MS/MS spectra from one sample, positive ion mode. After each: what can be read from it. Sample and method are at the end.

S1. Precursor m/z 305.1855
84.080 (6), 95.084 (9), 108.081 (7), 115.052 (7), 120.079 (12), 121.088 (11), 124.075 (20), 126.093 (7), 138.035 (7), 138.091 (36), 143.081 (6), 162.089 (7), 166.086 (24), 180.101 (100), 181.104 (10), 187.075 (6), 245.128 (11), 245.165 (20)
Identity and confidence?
Ion formula C17H25N2O3+; adduct and structure open. tR 219 s.
Fragment ions: 84.080: C5H10N+; 95.084: C7H11+; 108.081: C7H10N+; 120.079: C8H10N+; 124.075: C7H10NO+; 138.091: C8H12NO+; 143.081: C6H11N2O2+; 162.089: C10H12NO+; 166.086: C9H12NO2+; 180.101: C10H14NO2+; 187.075: C12H11O2+; 245.128: C14H17N2O2+ (C3H8O lost); 245.165: C15H21N2O+ (C2H4O2 lost)

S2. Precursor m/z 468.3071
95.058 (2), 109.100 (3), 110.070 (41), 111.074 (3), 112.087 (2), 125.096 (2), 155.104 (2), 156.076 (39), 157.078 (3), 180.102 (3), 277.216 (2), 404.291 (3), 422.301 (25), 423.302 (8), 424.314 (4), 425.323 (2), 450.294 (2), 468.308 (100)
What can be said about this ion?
C24H42N3O6+; most likely C24H41N3O6 as [M+H]+. No structure assigned. tR 239 s.
Fragment ions: 109.100: C8H13+; 110.070: C5H8N3+; 125.096: C8H13O+; 156.076: C6H10N3O2+; 180.102: C10H14NO2+; 277.216: C18H29O2+; 404.291: C23H38N3O3+ (CH2O2 + H2O lost); 422.301: C23H40N3O4+ (CH2O2 lost); 424.314: C23H42N3O4+ (CO2 lost); 450.294: C24H40N3O5+ (H2O lost); 468.308: C24H42N3O6+ precursor

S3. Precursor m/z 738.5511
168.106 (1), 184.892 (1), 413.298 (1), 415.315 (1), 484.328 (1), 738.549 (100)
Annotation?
[M+Na]+ of HexCer 34:1;O3, C40H77NO9. Another ion of the same compound would help confirm this. tR 571 s.
Fragment ions: 415.315: C25H44NaO3+; 484.328: C26H46NO7+; 738.549: C40H77NNaO9+ precursor

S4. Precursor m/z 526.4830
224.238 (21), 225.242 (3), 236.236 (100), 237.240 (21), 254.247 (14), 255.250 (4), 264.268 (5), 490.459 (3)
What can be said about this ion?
Ion formula C32H64NO4+; adduct and structure open. tR 579 s.
Fragment ions: 224.238: C15H30N+; 236.236: C16H30N+; 254.247: C16H32NO+; 264.268: C18H34N+

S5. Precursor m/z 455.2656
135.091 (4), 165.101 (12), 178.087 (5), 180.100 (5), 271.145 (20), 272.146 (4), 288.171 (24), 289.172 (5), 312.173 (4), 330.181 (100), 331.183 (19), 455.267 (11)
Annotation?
Ion formula C25H35N4O4+; adduct and structure open. tR 235 s.
Fragment ions: 135.091: C8H11N2+; 165.101: C9H13N2O+; 180.100: C10H14NO2+; 271.145: C16H19N2O2+; 312.173: C23H22N+; 455.267: C25H35N4O4+ precursor

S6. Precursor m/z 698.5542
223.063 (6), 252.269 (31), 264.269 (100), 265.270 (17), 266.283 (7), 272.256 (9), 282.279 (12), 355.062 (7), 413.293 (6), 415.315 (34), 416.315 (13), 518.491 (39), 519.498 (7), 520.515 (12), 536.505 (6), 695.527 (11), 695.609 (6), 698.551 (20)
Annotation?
Level 3: HexCer 18:1;O2/16:1 | C40H75NO8 | [M+H]+. tR 570 s.
Fragment ions: 252.269: C17H34N+; 264.269: C18H34N+; 266.283: C18H36N+; 272.256: C16H34NO2+; 282.279: C18H36NO+; 518.491: C34H64NO2+; 536.505: C34H66NO3+; 698.551: C40H76NO8+ precursor

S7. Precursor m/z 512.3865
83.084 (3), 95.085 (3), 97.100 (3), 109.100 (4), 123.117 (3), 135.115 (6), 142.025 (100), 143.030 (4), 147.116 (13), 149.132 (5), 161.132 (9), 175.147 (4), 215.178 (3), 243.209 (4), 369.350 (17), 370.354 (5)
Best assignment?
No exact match. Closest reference: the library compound, CC(C)CCCC(C)C1CCC2C3CC=C4CC(OP(=O)(O)OCCN)CCC4(C)C3CCC12C ([M+H]+ 510.3707), shifted by +2.0157 (+H2). 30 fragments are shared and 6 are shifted. Likely C29H54NO4P, observed as [M+H]+. Reads as two more hydrogens (a reduced form). Treat the relationship as a lead only. tR 484 s.
Fragment ions: 83.084: C6H11+; 95.085: C7H11+; 97.100: C7H13+; 109.100: C8H13+; 123.117: C9H15+; 135.115: C10H15+; 142.025: C2H9NO4P+; 147.116: C11H15+; 149.132: C11H17+; 161.132: C12H17+; 175.147: C13H19+; 215.178: C16H23+; 243.209: C18H27+; 369.350: C27H45+

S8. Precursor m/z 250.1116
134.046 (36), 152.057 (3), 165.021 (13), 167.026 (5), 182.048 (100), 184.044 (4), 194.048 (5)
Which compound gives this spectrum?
C11H16N5S+; most likely C11H15N5S as [M+H]+. No structure assigned. Class: Imidazopyrimidines. tR 266 s.
Fragment ions: 134.046: C5H4N5+; 165.021: C6H5N4S+ (C5H11N lost); 182.048: C6H8N5S+ (C5H8 lost); 194.048: C7H8N5S+ (C4H8 lost)
Chance of each structure for C11H15N5S [M+H]+: N-(3-methylbut-2-enyl)-2-methylsulfanyl-7H-purin-6-amine, CSc1nc(NCC=C(C)C)c2[nH]cnc2n1, p=0.34; not listed, p=0.66

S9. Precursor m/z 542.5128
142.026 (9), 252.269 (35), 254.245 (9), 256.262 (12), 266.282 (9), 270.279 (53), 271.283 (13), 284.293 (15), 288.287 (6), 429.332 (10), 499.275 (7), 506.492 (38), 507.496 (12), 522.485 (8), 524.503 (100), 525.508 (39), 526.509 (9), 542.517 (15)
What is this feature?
C33H68NO4+; most likely C33H67NO4 as [M+H]+. No structure assigned. Class: Sphingolipids. tR 584 s.
Fragment ions: 252.269: C17H34N+; 254.245: C16H32NO+; 256.262: C16H34NO+; 266.282: C18H36N+; 270.279: C17H36NO+; 284.293: C18H38NO+; 288.287: C17H38NO2+; 506.492: C33H64NO2+ (2 H2O lost); 524.503: C33H66NO3+ (H2O lost); 542.517: C33H68NO4+ precursor

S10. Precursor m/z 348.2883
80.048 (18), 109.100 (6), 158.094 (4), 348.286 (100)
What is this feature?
Ion formula C22H38NO2+; adduct and structure open. tR 351 s.
Fragment ions: 80.048: C5H6N+; 109.100: C8H13+; 158.094: C11H12N+; 348.286: C22H38NO2+ precursor

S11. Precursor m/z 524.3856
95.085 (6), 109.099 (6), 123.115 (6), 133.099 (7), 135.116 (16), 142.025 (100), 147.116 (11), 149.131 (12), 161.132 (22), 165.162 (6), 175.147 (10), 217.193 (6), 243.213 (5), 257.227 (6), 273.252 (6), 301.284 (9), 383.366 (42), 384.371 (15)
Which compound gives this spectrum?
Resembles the [M+H]+ spectrum of a known compound (CC(C)CCCC(C)C1CCC2C3CC=C4CC(OP(=O)(O)OCCN)CCC4(C)C3CCC12C, m/z 510.3707); the precursor differs by +CH2. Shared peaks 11, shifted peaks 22. Ion C30H55NO4P+, neutral C30H54NO4P. Suggests one more CH2 (methylated form or homolog). The formula is firmer than the structure. tR 493 s.
Fragment ions: 95.085: C7H11+; 109.099: C8H13+; 123.115: C9H15+; 133.099: C10H13+; 135.116: C10H15+; 142.025: C2H9NO4P+; 147.116: C11H15+; 149.131: C11H17+; 161.132: C12H17+; 165.162: C12H21+; 175.147: C13H19+; 217.193: C16H25+; 257.227: C19H29+; 383.366: C28H47+

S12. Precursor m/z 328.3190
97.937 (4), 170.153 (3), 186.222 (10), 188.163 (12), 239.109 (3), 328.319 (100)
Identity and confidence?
Ion formula C20H42NO2+; adduct and structure open. tR 317 s.
Fragment ions: 170.153: C10H20NO+; 186.222: C12H28N+; 188.163: C10H22NO2+; 328.319: C20H42NO2+ precursor

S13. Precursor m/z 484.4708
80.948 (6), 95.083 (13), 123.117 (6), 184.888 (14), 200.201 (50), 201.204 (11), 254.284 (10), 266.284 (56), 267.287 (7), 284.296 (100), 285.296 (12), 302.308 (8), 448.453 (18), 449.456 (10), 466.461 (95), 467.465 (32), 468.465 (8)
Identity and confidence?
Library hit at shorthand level: Cer 30:0;O2 | C30H61NO3 | [M+H]+. tR 575 s.
Fragment ions: 123.117: C9H15+; 200.201: C12H26NO+; 254.284: C17H36N+; 266.284: C18H36N+; 466.461: C30H60NO2+ (H2O lost)

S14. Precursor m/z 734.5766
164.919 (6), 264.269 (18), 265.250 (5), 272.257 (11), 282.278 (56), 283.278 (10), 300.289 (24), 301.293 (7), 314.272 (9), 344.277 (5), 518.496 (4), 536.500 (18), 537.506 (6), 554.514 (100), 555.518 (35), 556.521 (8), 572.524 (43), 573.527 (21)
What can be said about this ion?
C40H80NO10+; most likely C40H79NO10 as [M+H]+. No structure assigned. Class: Sphingolipids. tR 550 s.
Fragment ions: 264.269: C18H34N+; 265.250: C18H33O+; 272.257: C16H34NO2+; 282.278: C18H36NO+; 300.289: C18H38NO2+; 344.277: C19H38NO4+; 536.500: C34H66NO3+; 554.514: C34H68NO4+; 572.524: C34H70NO5+

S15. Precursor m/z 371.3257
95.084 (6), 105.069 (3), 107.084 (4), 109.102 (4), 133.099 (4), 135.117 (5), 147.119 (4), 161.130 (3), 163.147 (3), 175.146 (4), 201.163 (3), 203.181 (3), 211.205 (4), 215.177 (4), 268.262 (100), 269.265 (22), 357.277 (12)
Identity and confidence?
Ion formula C21H43N2O3+; adduct and structure open. tR 348 s.
Fragment ions: 95.084: C7H11+; 135.117: C10H15+; 175.146: C13H19+; 211.205: C14H27O+; 268.262: C17H34NO+

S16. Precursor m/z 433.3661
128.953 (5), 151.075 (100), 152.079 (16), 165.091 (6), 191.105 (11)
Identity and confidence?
C28H49O3+; most likely C28H48O3 as [M+H]+. No structure assigned. tR 514 s.
Fragment ions: 151.075: C9H11O2+; 165.091: C10H13O2+; 191.105: C12H15O2+
Chance of each structure for C28H48O3 [M+H]+: 13'-Hydroxy-gamma-tocopherol, Cc1c(O)cc2c(c1C)OC(C)(CCCC(C)CCCC(C)CCCC(C)CO)CC2, p=0.30; Cc1cc(O)c(C)c2c1OC(C)(CCCC(C)CCCC(C)CCCC(C)CO)CC2 (in silico), p=0.04; not listed, p=0.66

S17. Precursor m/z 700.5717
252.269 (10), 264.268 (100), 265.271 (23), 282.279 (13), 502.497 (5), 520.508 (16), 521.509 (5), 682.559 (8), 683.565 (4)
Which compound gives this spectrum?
hexosylceramide; HexCer 18:1;O2/16:0; C40H77NO8; [M+H]+. tR 580 s.
Fragment ions: 252.269: C17H34N+; 264.268: C18H34N+; 282.279: C18H36NO+; 502.497: C34H64NO+; 520.508: C34H66NO2+; 682.559: C40H76NO7+ (H2O lost)

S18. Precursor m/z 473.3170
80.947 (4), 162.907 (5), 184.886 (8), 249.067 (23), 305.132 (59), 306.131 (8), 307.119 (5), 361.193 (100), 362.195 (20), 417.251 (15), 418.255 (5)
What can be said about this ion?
C29H46O3P+; most likely C29H45O3P as [M+H]+. No structure assigned. Class: Benzene and substituted derivatives. tR 541 s.
Fragment ions: 361.193: C21H30O3P+; 417.251: C25H38O3P+ (C4H8 lost)
Chance of each structure for C29H45O3P [M+H]+: CC(C)(C)c1ccc(OP(C)(=O)Oc2ccc(C(C)(C)C)cc2C(C)(C)C)c(C(C)(C)C)c1, p=0.25; bis(2,4-ditert-butylphenyl) methyl phosphite, COP(Oc1ccc(C(C)(C)C)cc1C(C)(C)C)Oc1ccc(C(C)(C)C)cc1C(C)(C)C, p=0.14; Cc1cc(C(C)(C)C)c(OP(O)Oc2ccc(C(C)(C)C)cc2C(C)(C)C)c(C(C)(C)C)c1, p=0.11; not listed, p=0.50

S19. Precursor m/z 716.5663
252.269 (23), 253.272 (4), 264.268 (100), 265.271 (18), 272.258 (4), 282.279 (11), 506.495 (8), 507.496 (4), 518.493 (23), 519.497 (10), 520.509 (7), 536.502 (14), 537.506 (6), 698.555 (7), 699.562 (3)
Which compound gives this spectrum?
C40H78NO9+; most likely C40H77NO9 as [M+H]+. No structure assigned. tR 570 s.
Fragment ions: 252.269: C17H34N+; 264.268: C18H34N+; 272.258: C16H34NO2+; 282.279: C18H36NO+; 518.493: C34H64NO2+; 520.509: C34H66NO2+; 536.502: C34H66NO3+; 698.555: C40H76NO8+ (H2O lost)

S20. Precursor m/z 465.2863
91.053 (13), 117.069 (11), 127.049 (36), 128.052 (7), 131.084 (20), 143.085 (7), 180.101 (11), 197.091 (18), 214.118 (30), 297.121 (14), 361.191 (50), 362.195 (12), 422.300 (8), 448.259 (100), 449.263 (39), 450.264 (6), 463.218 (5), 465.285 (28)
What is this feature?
Ion formula C27H37N4O3+; adduct and structure open. tR 250 s.
Fragment ions: 91.053: C7H7+; 117.069: C9H9+; 127.049: C5H7N2O2+; 131.084: C10H11+; 143.085: C11H11+; 180.101: C10H14NO2+; 197.091: C9H13N2O3+; 214.118: C9H16N3O3+; 297.121: C17H17N2O3+; 361.191: C23H25N2O2+; 448.259: C27H34N3O3+ (NH3 lost); 465.285: C27H37N4O3+ precursor

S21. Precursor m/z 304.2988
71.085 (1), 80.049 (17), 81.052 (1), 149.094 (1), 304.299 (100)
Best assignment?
Ion formula C21H38N+; adduct and structure open. Class: Pyridines and derivatives. tR 409 s.
Fragment ions: 71.085: C5H11+; 80.049: C5H6N+; 304.299: C21H38N+ precursor

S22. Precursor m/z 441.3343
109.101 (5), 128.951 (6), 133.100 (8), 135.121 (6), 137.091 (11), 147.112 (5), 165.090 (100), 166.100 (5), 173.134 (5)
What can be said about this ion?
Ion formula C29H45O3+; adduct and structure open. Class: Prenol lipids. tR 437 s.
Fragment ions: 109.101: C8H13+; 133.100: C10H13+; 165.090: C10H13O2+
Chance of each structure for C29H44O3 [M+H]+: 13'-hydroxy-alpha-tocotrienol, CC(=CCCC(C)=CCCC(C)=CCCC1(C)CCc2c(C)c(O)c(C)c(C)c2O1)CO, p=0.23; CC(C)=CCC(=O)C(C)CCCC(C)=CCCC1(C)CCc2c(C)c(O)c(C)c(C)c2O1 (in silico), p=0.09; CC(C)=CCCC(C)=CCCC(C)=CCCC1(C)CCc2c(C)c(OO)c(C)c(C)c2O1, p=0.04; CC(=CCCC(C)=CCCC(C)CCc1c(C)c(O)c(C)c(C)c1O)CCC=C1COC1, p=0.03; not listed, p=0.61

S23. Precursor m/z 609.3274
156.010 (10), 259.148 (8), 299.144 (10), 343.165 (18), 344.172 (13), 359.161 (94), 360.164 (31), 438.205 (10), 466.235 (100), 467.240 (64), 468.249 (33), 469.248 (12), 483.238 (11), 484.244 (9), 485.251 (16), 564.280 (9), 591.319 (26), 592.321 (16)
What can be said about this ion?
C33H45N4O7+; most likely C33H44N4O7 as [M+H]+. No structure assigned. Class: Tetrapyrroles and derivatives. tR 234 s.
Fragment ions: 259.148: C20H19+; 344.172: C22H22N3O+; 467.240: C28H35O6+; 469.248: C30H33N2O3+; 485.251: C28H37O7+; 591.319: C33H43N4O6+ (H2O lost)

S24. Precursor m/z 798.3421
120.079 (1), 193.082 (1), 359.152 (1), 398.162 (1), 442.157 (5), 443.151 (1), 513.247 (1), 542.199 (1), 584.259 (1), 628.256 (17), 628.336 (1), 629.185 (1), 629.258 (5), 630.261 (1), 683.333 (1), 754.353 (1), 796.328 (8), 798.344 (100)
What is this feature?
C40H53N7O5S2, seen as [M+Na]+; assigned to Cobicistat, CC(C)c1nc(CN(C)C(=O)NC(CCN2CCOCC2)C(=O)NC(CCC(Cc2ccccc2)NC(=O)OCc2cncs2)Cc2ccccc2)cs1. tR 316 s.
Fragment ions: 754.353: C39H53N7NaO3S2+ (CO2 lost); 798.344: C40H53N7NaO5S2+ precursor
Chance of each structure for C40H53N7O5S2 [M+Na]+: Cobicistat, CC(C)c1nc(CN(C)C(=O)NC(CCN2CCOCC2)C(=O)NC(CCC(Cc2ccccc2)NC(=O)OCc2cncs2)Cc2ccccc2)cs1, p=0.90; not listed, p=0.10

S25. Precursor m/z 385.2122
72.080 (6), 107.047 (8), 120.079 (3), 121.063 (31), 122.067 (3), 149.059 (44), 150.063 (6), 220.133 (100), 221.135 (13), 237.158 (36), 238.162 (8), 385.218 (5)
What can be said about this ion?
Ion formula C22H29N2O4+; adduct and structure open. tR 226 s.
Fragment ions: 72.080: C4H10N+; 107.047: C7H7O+; 121.063: C8H9O+; 149.059: C9H9O2+; 220.133: C13H18NO2+; 237.158: C13H21N2O2+

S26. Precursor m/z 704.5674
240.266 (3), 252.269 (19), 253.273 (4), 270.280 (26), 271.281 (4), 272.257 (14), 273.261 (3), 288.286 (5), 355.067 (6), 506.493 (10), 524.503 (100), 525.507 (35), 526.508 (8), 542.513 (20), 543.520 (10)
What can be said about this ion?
C39H78NO9+; most likely C39H77NO9 as [M+H]+. No structure assigned. Class: Sphingolipids. tR 559 s.
Fragment ions: 252.269: C17H34N+; 270.280: C17H36NO+; 272.257: C16H34NO2+; 288.286: C17H38NO2+; 506.493: C33H64NO2+; 524.503: C33H66NO3+; 542.513: C33H68NO4+

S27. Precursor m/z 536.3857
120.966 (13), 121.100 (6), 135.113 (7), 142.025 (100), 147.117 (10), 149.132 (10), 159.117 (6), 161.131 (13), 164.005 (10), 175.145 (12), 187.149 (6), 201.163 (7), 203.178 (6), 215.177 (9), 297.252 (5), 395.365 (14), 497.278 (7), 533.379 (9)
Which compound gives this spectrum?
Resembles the [M+H]+ spectrum of a known compound (CCC(CCC(C)C1CCC2C3CC=C4CC(OP(=O)(O)OCCN)CCC4(C)C3CCC12C)C(C)C, m/z 538.4020); the precursor differs by -H2. 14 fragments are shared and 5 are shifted. So [M+H]+ of C31H54NO4P. The scaffold is a hypothesis. tR 480 s.
Fragment ions: 121.100: C9H13+; 142.025: C2H9NO4P+; 147.117: C11H15+; 149.132: C11H17+; 161.131: C12H17+; 201.163: C15H21+; 203.178: C15H23+; 215.177: C16H23+; 395.365: C29H47+

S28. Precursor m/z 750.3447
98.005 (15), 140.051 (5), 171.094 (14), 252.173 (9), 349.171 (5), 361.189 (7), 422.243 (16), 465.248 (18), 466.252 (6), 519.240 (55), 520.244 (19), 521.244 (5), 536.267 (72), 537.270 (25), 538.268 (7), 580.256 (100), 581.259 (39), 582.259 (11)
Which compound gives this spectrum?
C38H52N7O5S2+; most likely C38H51N7O5S2 as [M+H]+. No structure assigned. Class: Carboxylic acids and derivatives. tR 305 s.
Fragment ions: 98.005: C4H4NS+; 140.051: C7H10NS+; 171.094: C8H15N2S+
Chance of each structure for C38H51N7O5S2 [M+H]+: CC(C)c1nc(CN(C)C(=O)NC(CCNCCO)C(=O)NC(CCC(Cc2ccccc2)NC(=O)OCc2cncs2)Cc2ccccc2)cs1, p=0.47; not listed, p=0.53

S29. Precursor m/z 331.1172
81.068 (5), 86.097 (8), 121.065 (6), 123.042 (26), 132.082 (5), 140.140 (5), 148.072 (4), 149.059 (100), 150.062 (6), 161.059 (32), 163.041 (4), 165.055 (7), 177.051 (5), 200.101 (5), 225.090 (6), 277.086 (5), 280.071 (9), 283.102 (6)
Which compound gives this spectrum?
C18H19O6+; most likely C18H18O6 as [M+H]+. No structure assigned. Class: Furanoid lignans. tR 190 s.
Fragment ions: 81.068: C6H9+; 121.065: C8H9O+; 123.042: C7H7O2+; 149.059: C9H9O2+; 161.059: C10H9O2+; 165.055: C9H9O3+; 225.090: C15H13O2+; 277.086: C18H13O3+ (3 H2O lost)
Chance of each structure for C18H18O6 [M+H]+: 3,4-bis[(3,4-dihydroxyphenyl)methyl]oxolan-2-one, O=C1OCC(Cc2ccc(O)c(O)c2)C1Cc1ccc(O)c(O)c1, p=0.13; O=C1OCC(Cc2cc(O)cc(O)c2)C1Cc1cc(O)cc(O)c1 (in silico), p=0.06; not listed, p=0.81

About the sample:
Species: Homo sapiens
MS platform: maXis
Preparation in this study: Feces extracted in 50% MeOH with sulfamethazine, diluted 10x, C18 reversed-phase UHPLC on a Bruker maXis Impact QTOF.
Sample: treatment: no buffer; method: C18 RP-UHPLC, Bruker maXis Impact; material: feces; clinical group: HIV infection with opioid and methamphetamine addiction; extract: 50% methanol
Project: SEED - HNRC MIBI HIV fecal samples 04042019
Keywords: CMI, SEED, HIV, fecal, Human
